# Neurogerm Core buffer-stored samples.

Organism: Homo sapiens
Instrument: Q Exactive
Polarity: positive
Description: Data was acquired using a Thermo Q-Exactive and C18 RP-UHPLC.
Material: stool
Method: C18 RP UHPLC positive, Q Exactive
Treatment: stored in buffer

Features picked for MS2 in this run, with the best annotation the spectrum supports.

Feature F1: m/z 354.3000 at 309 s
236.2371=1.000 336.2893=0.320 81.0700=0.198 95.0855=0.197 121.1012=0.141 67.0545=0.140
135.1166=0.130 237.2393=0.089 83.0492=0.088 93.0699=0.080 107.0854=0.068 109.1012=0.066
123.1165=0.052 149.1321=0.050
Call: Ion C21H40NO3+, likely [M+H]+ of C21H39NO3; structure open. Confidence 0.90.
Peaks:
  336.2893 C21H38NO2+ loss of H2O
  236.2371 C16H30N+
  149.1321 C11H17+
  135.1166 C10H15+
  123.1165 C9H15+
  121.1012 C9H13+
  109.1012 C8H13+
  107.0854 C8H11+
  95.0855 C7H11+
  93.0699 C7H9+
  83.0492 C5H7O+
  81.0700 C6H9+
  67.0545 C5H7+

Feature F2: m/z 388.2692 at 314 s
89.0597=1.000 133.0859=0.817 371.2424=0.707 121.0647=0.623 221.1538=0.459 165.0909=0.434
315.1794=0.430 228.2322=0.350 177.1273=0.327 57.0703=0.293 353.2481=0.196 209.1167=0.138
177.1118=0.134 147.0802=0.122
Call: Composition C20H38NO6+; not identified further. Confidence 1.00.
Peaks:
  371.2424 C20H35O6+ loss of NH3
  315.1794 C16H27O6+ loss of C4H11N
  228.2322 C14H30NO+
  209.1167 C12H17O3+
  177.1273 C12H17O+
  177.1118 C8H17O4+
  165.0909 C10H13O2+
  147.0802 C10H11O+
  133.0859 C6H13O3+
  121.0647 C8H9O+
  89.0597 C4H9O2+
  57.0703 C4H9+

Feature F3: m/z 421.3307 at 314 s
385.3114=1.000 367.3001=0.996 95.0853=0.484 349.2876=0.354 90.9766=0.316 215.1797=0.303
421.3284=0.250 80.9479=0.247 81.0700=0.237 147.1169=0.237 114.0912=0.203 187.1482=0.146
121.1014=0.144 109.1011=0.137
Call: Composition C26H45O4+; not identified further. Likely class: Steroids and steroid derivatives. Confidence 1.00.
Peaks:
  421.3284 precursor
  385.3114 C26H41O2+ loss of 2 H2O
  367.3001 C26H39O+ loss of 3 H2O
  349.2876 C26H37+ loss of H8O4
  215.1797 C16H23+
  187.1482 C14H19+
  147.1169 C11H15+
  121.1014 C9H13+
  109.1011 C8H13+
  95.0853 C7H11+
  81.0700 C6H9+

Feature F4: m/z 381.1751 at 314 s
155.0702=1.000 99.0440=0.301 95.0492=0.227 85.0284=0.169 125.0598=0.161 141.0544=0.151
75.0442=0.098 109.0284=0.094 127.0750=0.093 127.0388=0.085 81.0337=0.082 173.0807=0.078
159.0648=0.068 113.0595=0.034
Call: Composition C16H29O10+; not identified further. Confidence 0.98.
Candidates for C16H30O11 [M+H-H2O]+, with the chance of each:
  COCC1OC(OC2C(COC)OC(O)C(OC)C2O)C(OC)C(O)C1O, p=30%
  COCC1OC(OC2C(COC)OC(O)C(O)C2OC)C(O)C(OC)C1O, p=12%
  none of these, p=58%
Peaks:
  173.0807 C8H13O4+
  159.0648 C7H11O4+
  155.0702 C8H11O3+
  141.0544 C7H9O3+
  127.0750 C7H11O2+
  127.0388 C6H7O3+
  125.0598 C7H9O2+
  109.0284 C6H5O2+
  99.0440 C5H7O2+
  95.0492 C6H7O+
  85.0284 C4H5O2+
  81.0337 C5H5O+
  75.0442 C3H7O2+

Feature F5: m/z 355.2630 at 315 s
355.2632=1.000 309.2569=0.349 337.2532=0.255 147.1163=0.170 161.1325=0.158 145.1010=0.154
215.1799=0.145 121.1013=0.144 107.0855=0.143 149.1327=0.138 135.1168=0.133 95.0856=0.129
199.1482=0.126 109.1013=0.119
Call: Composition C24H35O2+; not identified further. Likely class: Steroids and steroid derivatives. Confidence 1.00.
Peaks:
  355.2632 precursor
  337.2532 C24H33O+ loss of H2O
  309.2569 C23H33+ loss of CH2O2
  215.1799 C16H23+
  199.1482 C15H19+
  161.1325 C12H17+
  149.1327 C11H17+
  147.1163 C11H15+
  145.1010 C11H13+
  135.1168 C10H15+
  121.1013 C9H13+
  109.1013 C8H13+
  107.0855 C8H11+
  95.0856 C7H11+

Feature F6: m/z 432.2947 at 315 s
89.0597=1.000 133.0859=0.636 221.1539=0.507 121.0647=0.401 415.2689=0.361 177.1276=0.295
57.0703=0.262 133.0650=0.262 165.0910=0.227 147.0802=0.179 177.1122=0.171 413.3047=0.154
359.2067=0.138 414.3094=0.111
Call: Ion C22H42NO7+, likely [M+NH4]+ of C22H38O7; structure open. Likely class: Benzene and substituted derivatives. Confidence 0.98.
Candidates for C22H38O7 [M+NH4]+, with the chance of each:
  CC(C)(C)c1ccc(OCCOCCOCCOCCOCCOCCO)cc1 (in silico), p=20%
  none of these, p=80%
Peaks:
  415.2689 C22H39O7+ loss of NH3
  359.2067 C18H31O7+ loss of C4H11N
  221.1539 C14H21O2+
  177.1276 C12H17O+
  177.1122 C8H17O4+
  165.0910 C10H13O2+
  147.0802 C10H11O+
  133.0859 C6H13O3+
  133.0650 C9H9O+
  121.0647 C8H9O+
  89.0597 C4H9O2+
  57.0703 C4H9+

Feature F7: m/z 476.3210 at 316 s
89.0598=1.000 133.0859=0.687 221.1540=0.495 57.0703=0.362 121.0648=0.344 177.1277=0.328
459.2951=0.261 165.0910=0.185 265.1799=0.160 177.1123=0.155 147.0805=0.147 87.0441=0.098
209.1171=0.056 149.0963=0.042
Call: Ion C24H46NO8+, likely [M+NH4]+ of C24H42O8; structure open. Confidence 0.98.
Candidates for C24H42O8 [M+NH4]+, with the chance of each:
  CC(C)(C)c1ccc(OCCOCCOCCOCCOCCOCCOCCO)cc1 (in silico), p=12%
  CCC(C)c1ccc(OCCOCCOCCOCCOCCOCCOCCO)cc1 (in silico), p=3%
  none of these, p=85%
Peaks:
  459.2951 C24H43O8+ loss of NH3
  221.1540 C14H21O2+
  209.1171 C12H17O3+
  177.1277 C12H17O+
  177.1123 C8H17O4+
  165.0910 C10H13O2+
  149.0963 C10H13O+
  147.0805 C10H11O+
  133.0859 C6H13O3+
  121.0648 C8H9O+
  89.0598 C4H9O2+
  87.0441 C4H7O2+
  57.0703 C4H9+

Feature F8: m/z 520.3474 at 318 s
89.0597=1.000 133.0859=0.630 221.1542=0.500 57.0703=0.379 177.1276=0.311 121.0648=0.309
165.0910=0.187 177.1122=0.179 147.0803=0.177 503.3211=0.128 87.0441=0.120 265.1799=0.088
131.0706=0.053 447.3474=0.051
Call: Ion C26H50NO9+, likely [M+NH4]+ of C26H46O9; structure open. Confidence 0.99.
Peaks:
  503.3211 C26H47O9+ loss of NH3
  265.1799 C16H25O3+
  221.1542 C14H21O2+
  177.1276 C12H17O+
  177.1122 C8H17O4+
  165.0910 C10H13O2+
  147.0803 C10H11O+
  133.0859 C6H13O3+
  131.0706 C6H11O3+
  121.0648 C8H9O+
  89.0597 C4H9O2+
  87.0441 C4H7O2+
  57.0703 C4H9+

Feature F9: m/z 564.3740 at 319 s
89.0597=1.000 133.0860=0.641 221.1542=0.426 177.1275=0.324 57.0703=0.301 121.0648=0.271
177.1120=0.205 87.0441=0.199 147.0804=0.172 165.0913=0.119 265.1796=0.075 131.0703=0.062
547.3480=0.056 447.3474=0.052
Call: Ion C28H54NO10+, likely [M+NH4]+ of C28H50O10; structure open. Likely class: Benzene and substituted derivatives. Confidence 0.98.
Candidates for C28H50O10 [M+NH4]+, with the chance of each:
  CC(C)(C)c1ccc(OCCOCCOCCOCCOCCOCCOCCOCCOCCO)cc1 (in silico), p=14%
  none of these, p=86%
Peaks:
  547.3480 C28H51O10+ loss of NH3
  265.1796 C16H25O3+
  221.1542 C14H21O2+
  177.1275 C12H17O+
  177.1120 C8H17O4+
  165.0913 C10H13O2+
  147.0804 C10H11O+
  133.0860 C6H13O3+
  131.0703 C6H11O3+
  121.0648 C8H9O+
  89.0597 C4H9O2+
  87.0441 C4H7O2+
  57.0703 C4H9+

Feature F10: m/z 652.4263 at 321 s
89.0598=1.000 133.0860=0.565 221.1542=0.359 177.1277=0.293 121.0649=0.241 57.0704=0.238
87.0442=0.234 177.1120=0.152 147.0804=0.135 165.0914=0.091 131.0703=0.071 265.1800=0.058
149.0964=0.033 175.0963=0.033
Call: Ion C32H62NO12+, likely [M+NH4]+ of C32H58O12; structure open. Likely class: Benzene and substituted derivatives. Confidence 0.97.
Candidates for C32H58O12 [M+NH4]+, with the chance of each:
  CC(C)(C)c1ccc(OCCOCCOCCOCCOCCOCCOCCOCCOCCOCCOCCO)cc1 (in silico), p=22%
  none of these, p=78%
Peaks:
  265.1800 C16H25O3+
  221.1542 C14H21O2+
  177.1277 C12H17O+
  177.1120 C8H17O4+
  165.0914 C10H13O2+
  147.0804 C10H11O+
  133.0860 C6H13O3+
  131.0703 C6H11O3+
  121.0649 C8H9O+
  89.0598 C4H9O2+
  87.0442 C4H7O2+
  57.0704 C4H9+

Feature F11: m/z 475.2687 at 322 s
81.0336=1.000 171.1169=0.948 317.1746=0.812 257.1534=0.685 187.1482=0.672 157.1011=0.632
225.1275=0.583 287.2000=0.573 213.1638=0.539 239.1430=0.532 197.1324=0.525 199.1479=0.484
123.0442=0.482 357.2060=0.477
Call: Composition C27H39O7+; not identified further. Confidence 0.94.
Peaks:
  357.2060 C22H29O4+
  317.1746 C19H25O4+
  287.2000 C19H27O2+
  257.1534 C17H21O2+
  239.1430 C17H19O+
  225.1275 C16H17O+
  213.1638 C16H21+
  199.1479 C15H19+
  197.1324 C15H17+
  187.1482 C14H19+
  171.1169 C13H15+
  157.1011 C12H13+
  123.0442 C7H7O2+
  81.0336 C5H5O+

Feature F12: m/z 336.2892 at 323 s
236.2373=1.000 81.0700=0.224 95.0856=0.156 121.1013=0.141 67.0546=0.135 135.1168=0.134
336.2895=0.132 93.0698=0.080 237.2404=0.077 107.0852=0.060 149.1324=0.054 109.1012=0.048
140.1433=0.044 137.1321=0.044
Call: Composition C21H38NO2+; not identified further. Confidence 0.99.
Peaks:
  336.2895 precursor
  236.2373 C16H30N+
  149.1324 C11H17+
  140.1433 C9H18N+
  137.1321 C10H17+
  135.1168 C10H15+
  121.1013 C9H13+
  109.1012 C8H13+
  107.0852 C8H11+
  95.0856 C7H11+
  93.0698 C7H9+
  81.0700 C6H9+
  67.0546 C5H7+

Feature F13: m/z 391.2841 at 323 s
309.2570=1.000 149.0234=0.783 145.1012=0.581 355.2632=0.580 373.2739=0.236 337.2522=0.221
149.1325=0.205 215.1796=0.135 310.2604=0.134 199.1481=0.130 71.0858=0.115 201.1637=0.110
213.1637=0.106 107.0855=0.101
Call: Neutral formula C24H38O4 ([M+H]+); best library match 12-Ketolithocholic acid, SMILES CC(CCC(=O)O)C1CCC2C3CCC4CC(O)CCC4(C)C3CC(=O)C12C. Class: Steroids and steroid derivatives.
Peaks:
  373.2739 C24H37O3+ loss of H2O
  355.2632 C24H35O2+ loss of 2 H2O
  337.2522 C24H33O+ loss of 3 H2O
  309.2570 C23H33+ loss of CH6O4
  215.1796 C16H23+
  213.1637 C16H21+
  201.1637 C15H21+
  199.1481 C15H19+
  149.1325 C11H17+
  145.1012 C11H13+
  107.0855 C8H11+

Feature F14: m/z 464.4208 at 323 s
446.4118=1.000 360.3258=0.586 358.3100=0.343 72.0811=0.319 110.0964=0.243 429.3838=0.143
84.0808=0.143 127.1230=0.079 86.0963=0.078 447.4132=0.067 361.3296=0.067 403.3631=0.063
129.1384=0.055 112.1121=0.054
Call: C28H54N3O2+ fits the precursor and fragments; [M+H]+ of C28H53N3O2. Structure not assigned.
Peaks:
  446.4118 C28H52N3O+ loss of H2O
  429.3838 C28H49N2O+ loss of H2O + NH3
  360.3258 C24H42NO+
  129.1384 C7H17N2+
  127.1230 C7H15N2+
  112.1121 C7H14N+
  110.0964 C7H12N+
  86.0963 C5H12N+
  84.0808 C5H10N+
  72.0811 C4H10N+

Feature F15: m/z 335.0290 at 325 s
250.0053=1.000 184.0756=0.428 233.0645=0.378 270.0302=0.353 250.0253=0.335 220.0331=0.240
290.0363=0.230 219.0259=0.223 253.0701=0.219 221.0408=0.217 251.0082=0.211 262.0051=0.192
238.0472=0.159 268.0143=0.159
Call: Not annotated.

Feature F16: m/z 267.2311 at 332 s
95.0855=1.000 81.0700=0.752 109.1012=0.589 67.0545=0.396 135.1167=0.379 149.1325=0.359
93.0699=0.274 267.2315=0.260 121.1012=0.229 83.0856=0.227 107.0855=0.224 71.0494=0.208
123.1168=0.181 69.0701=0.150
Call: Composition C17H31O2+; not identified further. Confidence 1.00.
Peaks:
  267.2315 precursor
  149.1325 C11H17+
  135.1167 C10H15+
  123.1168 C9H15+
  121.1012 C9H13+
  109.1012 C8H13+
  107.0855 C8H11+
  95.0855 C7H11+
  93.0699 C7H9+
  83.0856 C6H11+
  81.0700 C6H9+
  71.0494 C4H7O+
  69.0701 C5H9+
  67.0545 C5H7+

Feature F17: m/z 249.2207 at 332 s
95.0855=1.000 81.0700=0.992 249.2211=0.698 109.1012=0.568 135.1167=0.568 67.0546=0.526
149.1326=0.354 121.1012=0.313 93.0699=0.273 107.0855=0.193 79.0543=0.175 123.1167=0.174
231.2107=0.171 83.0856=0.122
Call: Composition C17H29O+; not identified further. Confidence 1.00.
Peaks:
  249.2211 precursor
  231.2107 C17H27+ loss of H2O
  149.1326 C11H17+
  135.1167 C10H15+
  123.1167 C9H15+
  121.1012 C9H13+
  109.1012 C8H13+
  107.0855 C8H11+
  95.0855 C7H11+
  93.0699 C7H9+
  83.0856 C6H11+
  81.0700 C6H9+
  79.0543 C6H7+
  67.0546 C5H7+

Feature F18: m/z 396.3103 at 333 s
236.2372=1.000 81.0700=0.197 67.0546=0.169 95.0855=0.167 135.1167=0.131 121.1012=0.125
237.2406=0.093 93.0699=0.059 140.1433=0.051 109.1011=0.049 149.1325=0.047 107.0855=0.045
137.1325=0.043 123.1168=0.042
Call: Composition C23H42NO4+; not identified further. Likely class: Fatty Acyls. Confidence 0.94.
Peaks:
  236.2372 C16H30N+
  149.1325 C11H17+
  140.1433 C9H18N+
  137.1325 C10H17+
  135.1167 C10H15+
  123.1168 C9H15+
  121.1012 C9H13+
  109.1011 C8H13+
  107.0855 C8H11+
  95.0855 C7H11+
  93.0699 C7H9+
  81.0700 C6H9+
  67.0546 C5H7+

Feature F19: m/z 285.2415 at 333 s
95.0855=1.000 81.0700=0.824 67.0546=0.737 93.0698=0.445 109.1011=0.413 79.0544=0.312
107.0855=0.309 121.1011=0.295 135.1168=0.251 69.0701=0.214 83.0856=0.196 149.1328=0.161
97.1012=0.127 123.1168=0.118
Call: Composition C17H33O3+; not identified further. Confidence 0.99.
Peaks:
  149.1328 C11H17+
  135.1168 C10H15+
  123.1168 C9H15+
  121.1011 C9H13+
  109.1011 C8H13+
  107.0855 C8H11+
  97.1012 C7H13+
  95.0855 C7H11+
  93.0698 C7H9+
  83.0856 C6H11+
  81.0700 C6H9+
  79.0544 C6H7+
  69.0701 C5H9+
  67.0546 C5H7+

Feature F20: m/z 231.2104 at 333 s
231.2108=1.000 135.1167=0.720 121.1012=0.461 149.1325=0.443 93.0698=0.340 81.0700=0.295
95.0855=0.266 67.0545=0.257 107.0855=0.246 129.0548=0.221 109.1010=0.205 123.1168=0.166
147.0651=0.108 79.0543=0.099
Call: Composition C17H27+; not identified further. Confidence 1.00.
Candidates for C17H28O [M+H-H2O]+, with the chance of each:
  OC1(C2CCC3CCCCC3C2)C2CCCCC21, p=11%
  8-(cyclohepten-1-yl)spiro[4.5]decan-8-ol, OC1(C2=CCCCCC2)CCC2(CCCC2)CC1, p=5%
  di(cycloocten-1-yl)methanol, OC(C1=CCCCCCC1)C1=CCCCCCC1, p=4%
  none of these, p=80%
Peaks:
  231.2108 precursor
  149.1325 C11H17+ loss of C6H10
  135.1167 C10H15+ loss of C7H12
  123.1168 C9H15+
  121.1012 C9H13+
  109.1010 C8H13+
  107.0855 C8H11+
  95.0855 C7H11+
  93.0698 C7H9+
  81.0700 C6H9+
  79.0543 C6H7+
  67.0545 C5H7+

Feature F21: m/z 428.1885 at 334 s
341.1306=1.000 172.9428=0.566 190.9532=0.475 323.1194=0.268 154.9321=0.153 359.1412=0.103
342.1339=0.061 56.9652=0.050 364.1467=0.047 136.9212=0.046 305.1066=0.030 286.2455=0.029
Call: Unassigned.

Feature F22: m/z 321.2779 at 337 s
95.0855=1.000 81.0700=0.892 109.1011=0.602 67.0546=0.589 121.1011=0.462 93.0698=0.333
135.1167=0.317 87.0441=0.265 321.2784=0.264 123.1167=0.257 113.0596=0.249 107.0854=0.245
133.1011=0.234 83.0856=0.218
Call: Composition C21H37O2+; not identified further. Confidence 1.00.
Peaks:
  321.2784 precursor
  135.1167 C10H15+
  133.1011 C10H13+
  123.1167 C9H15+
  121.1011 C9H13+
  113.0596 C6H9O2+
  109.1011 C8H13+
  107.0854 C8H11+
  95.0855 C7H11+
  93.0698 C7H9+
  87.0441 C4H7O2+
  83.0856 C6H11+
  81.0700 C6H9+
  67.0546 C5H7+

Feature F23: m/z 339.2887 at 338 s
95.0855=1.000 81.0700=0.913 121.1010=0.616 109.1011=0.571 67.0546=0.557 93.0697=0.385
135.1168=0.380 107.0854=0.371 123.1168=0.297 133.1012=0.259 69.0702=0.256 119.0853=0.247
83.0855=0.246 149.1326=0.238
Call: Composition C21H39O3+; not identified further. Confidence 1.00.
Peaks:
  149.1326 C11H17+
  135.1168 C10H15+
  133.1012 C10H13+
  123.1168 C9H15+
  121.1010 C9H13+
  119.0853 C9H11+
  109.1011 C8H13+
  107.0854 C8H11+
  95.0855 C7H11+
  93.0697 C7H9+
  83.0855 C6H11+
  81.0700 C6H9+
  69.0702 C5H9+
  67.0546 C5H7+

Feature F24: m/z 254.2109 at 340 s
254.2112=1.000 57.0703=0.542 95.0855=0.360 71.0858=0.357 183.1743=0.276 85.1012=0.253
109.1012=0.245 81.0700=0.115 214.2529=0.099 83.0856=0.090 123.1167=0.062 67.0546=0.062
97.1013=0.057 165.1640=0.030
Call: Composition C15H28NO2+; not identified further. Confidence 1.00.
Peaks:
  254.2112 precursor
  183.1743 C12H23O+ loss of C3H5NO
  165.1640 C12H21+ loss of C3H7NO2
  123.1167 C9H15+
  109.1012 C8H13+
  97.1013 C7H13+
  95.0855 C7H11+
  85.1012 C6H13+
  83.0856 C6H11+
  81.0700 C6H9+
  71.0858 C5H11+
  67.0546 C5H7+
  57.0703 C4H9+

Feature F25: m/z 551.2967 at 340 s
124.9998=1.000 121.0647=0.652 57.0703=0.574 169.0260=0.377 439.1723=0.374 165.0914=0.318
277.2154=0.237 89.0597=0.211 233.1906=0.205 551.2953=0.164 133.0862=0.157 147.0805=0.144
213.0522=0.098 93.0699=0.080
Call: Ion C26H48O10P+, likely [M+H]+ of C26H47O10P; structure open. Confidence 0.94.
Candidates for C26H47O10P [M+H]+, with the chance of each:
  CC(C)(C)CC(C)(C)c1ccc(OCCOCCOCCOCCOCCOCCOP(=O)(O)O)cc1 (in silico), p=15%
  none of these, p=85%
Peaks:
  551.2953 precursor
  439.1723 C18H32O10P+
  277.2154 C18H29O2+
  233.1906 C16H25O+
  213.0522 C6H14O6P+
  169.0260 C4H10O5P+
  165.0914 C10H13O2+
  147.0805 C10H11O+
  133.0862 C6H13O3+
  124.9998 C2H6O4P+
  121.0647 C8H9O+
  93.0699 C7H9+
  89.0597 C4H9O2+
  57.0703 C4H9+

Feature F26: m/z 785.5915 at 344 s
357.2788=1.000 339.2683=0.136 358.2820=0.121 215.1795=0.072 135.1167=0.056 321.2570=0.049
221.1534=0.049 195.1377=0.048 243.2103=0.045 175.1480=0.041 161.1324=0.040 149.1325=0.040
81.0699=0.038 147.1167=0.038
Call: Composition C48H81O8+; not identified further. Likely class: Steroids and steroid derivatives. Confidence 1.00.
Candidates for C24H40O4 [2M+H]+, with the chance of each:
  Deoxycholic acid, CC(CCC(=O)O)C1CCC2C3CCC4CC(O)CCC4(C)C3CC(O)C12C, p=30%
  ChenoDeoxyCholic acid, CC(CCC(=O)O)C1CCC2C3C(O)CC4CC(O)CCC4(C)C3CCC12C, p=13%
  Hyodeoxycholic acid, CC(CCC(=O)O)C1CCC2C3CC(O)C4CC(O)CCC4(C)C3CCC12C, p=5%
  CC(CCC(=O)O)C1CCC2C3CCC4CC(O)CCC4(C)C3C(O)CC12C, p=4%
  1beta,3alpha-Dihydroxy-5beta-cholan-24-oic Acid, CC(CCC(=O)O)C1CCC2C3CCC4CC(O)CC(O)C4(C)C3CCC12C, p=3%
  none of these, p=45%
Peaks:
  357.2788 C24H37O2+
  339.2683 C24H35O+
  321.2570 C24H33+
  243.2103 C18H27+
  221.1534 C14H21O2+
  215.1795 C16H23+
  195.1377 C12H19O2+
  175.1480 C13H19+
  161.1324 C12H17+
  135.1167 C10H15+

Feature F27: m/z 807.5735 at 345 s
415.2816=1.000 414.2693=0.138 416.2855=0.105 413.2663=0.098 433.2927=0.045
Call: Composition C48H80NaO8+; not identified further. Likely class: Steroids and steroid derivatives. Confidence 1.00.
Peaks:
  415.2816 C24H40NaO4+

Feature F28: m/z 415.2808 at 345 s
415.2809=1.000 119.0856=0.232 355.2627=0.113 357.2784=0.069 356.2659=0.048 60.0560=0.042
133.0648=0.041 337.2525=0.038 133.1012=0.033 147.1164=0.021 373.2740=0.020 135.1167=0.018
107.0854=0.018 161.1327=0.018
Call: Deoxycholic acid, CC(CCC(=O)O)C1CCC2C3CCC4CC(O)CCC4(C)C3CC(O)C12C or a close isomer (C24H40O4, [M+Na]+). Likely class: Steroids and steroid derivatives. Confidence 0.93.
Candidates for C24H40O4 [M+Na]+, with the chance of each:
  Deoxycholic acid, CC(CCC(=O)O)C1CCC2C3CCC4CC(O)CCC4(C)C3CC(O)C12C, p=48%
  Isodeoxycholic acid, CC(CCC(=O)O)C1CCC2C3C(O)CC4CCCCC4(C)C3CC(O)C12C, p=14%
  CC(CCC(=O)O)C1CCC2C3CCC4CC(O)CCC4(C)C3C(O)CC12C, p=9%
  3alpha,7alpha,12alpha-Trihydroxy-5beta-cholan-24-al, CC(CCC=O)C1CCC2C3C(O)CC4CC(O)CCC4(C)C3CC(O)C12C, p=7%
  ChenoDeoxyCholic acid, CC(CCC(=O)O)C1CCC2C3C(O)CC4CC(O)CCC4(C)C3CCC12C, p=4%
  none of these, p=18%
Peaks:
  415.2809 precursor
  373.2740 C24H37O3+ loss of H3NaO
  337.2525 C24H33O+ loss of H7NaO3
  161.1327 C12H17+
  147.1164 C11H15+
  135.1167 C10H15+
  133.1012 C10H13+
  133.0648 C9H9O+
  119.0856 C9H11+
  107.0854 C8H11+

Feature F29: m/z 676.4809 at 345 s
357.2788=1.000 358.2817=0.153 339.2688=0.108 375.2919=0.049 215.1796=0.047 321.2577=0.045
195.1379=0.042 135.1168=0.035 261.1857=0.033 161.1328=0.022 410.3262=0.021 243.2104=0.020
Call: Unknown.

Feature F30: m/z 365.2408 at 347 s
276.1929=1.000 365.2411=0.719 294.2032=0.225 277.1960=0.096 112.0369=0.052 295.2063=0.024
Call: Ion C18H34N2NaO4+, likely [M+Na]+ of C18H34N2O4; structure open. Likely class: Carboxylic acids and derivatives. Confidence 0.96.
Candidates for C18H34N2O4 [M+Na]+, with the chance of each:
  CCCCCCCCCCCC(=O)N(C)CC(=O)NC(C)C(=O)O (in silico), p=16%
  none of these, p=84%
Peaks:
  365.2411 precursor
  294.2032 C15H29NNaO3+ loss of C3H5NO
  276.1929 C15H27NNaO2+ loss of C3H7NO2
  112.0369 C3H7NNaO2+

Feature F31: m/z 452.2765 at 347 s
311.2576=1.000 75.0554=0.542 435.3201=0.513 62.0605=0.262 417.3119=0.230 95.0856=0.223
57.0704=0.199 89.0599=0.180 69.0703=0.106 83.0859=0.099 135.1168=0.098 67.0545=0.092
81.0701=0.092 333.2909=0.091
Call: Lipid: LPE 16:1 (C21H42NO7P, [M+H]+).
Peaks:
  311.2576 C19H35O3+
  135.1168 C10H15+
  95.0856 C7H11+
  89.0599 C4H9O2+
  83.0859 C6H11+
  81.0701 C6H9+
  69.0703 C5H9+
  67.0545 C5H7+
  62.0605 C2H8NO+
  57.0704 C4H9+

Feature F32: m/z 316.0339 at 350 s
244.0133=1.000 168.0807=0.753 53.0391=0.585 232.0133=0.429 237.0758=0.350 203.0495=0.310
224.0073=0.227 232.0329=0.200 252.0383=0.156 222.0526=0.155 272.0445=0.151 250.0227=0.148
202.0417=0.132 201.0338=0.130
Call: Neutral formula C14H9ClF3NO2 ([M+H]+); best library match Efavirenz, SMILES O=C1Nc2ccc(Cl)cc2C(C#CC2CC2)(C(F)(F)F)O1. Compound class: Organoheterocyclic compounds > Benzoxazines.
Peaks:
  272.0445 C13H10ClF3N+ loss of CO2
  252.0383 C13H9ClF2N+ loss of CHFO2
  250.0227 C13H7ClF2N+ loss of CH3FO2
  244.0133 C11H6ClF3N+ loss of C3H4O2
  237.0758 C13H10F3N+•
  232.0133 C10H6ClF3N+ loss of C4H4O2
  222.0526 C12H7F3N+ loss of C2H3ClO2
  202.0417 C12H9ClN+
  168.0807 C12H10N+
  53.0391 C4H5+

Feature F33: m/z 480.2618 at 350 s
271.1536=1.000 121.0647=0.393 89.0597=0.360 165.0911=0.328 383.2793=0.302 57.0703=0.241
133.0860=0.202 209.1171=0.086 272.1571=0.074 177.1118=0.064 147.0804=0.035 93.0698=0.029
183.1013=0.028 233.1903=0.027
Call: Ion C22H42NO8S+, likely [M+NH4]+ of C22H38O8S; structure open. Likely class: Benzene and substituted derivatives. Confidence 0.99.
Candidates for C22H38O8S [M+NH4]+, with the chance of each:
  CC(C)(C)CC(C)(C)c1ccc(OCCOCCOCCOCCOS(=O)(=O)O)cc1 (in silico), p=22%
  none of these, p=78%
Peaks:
  383.2793 C22H39O5+ loss of H3NO3S
  271.1536 C14H23O5+
  209.1171 C12H17O3+
  177.1118 C8H17O4+
  165.0911 C10H13O2+
  133.0860 C6H13O3+
  121.0647 C8H9O+
  89.0597 C4H9O2+
  57.0703 C4H9+
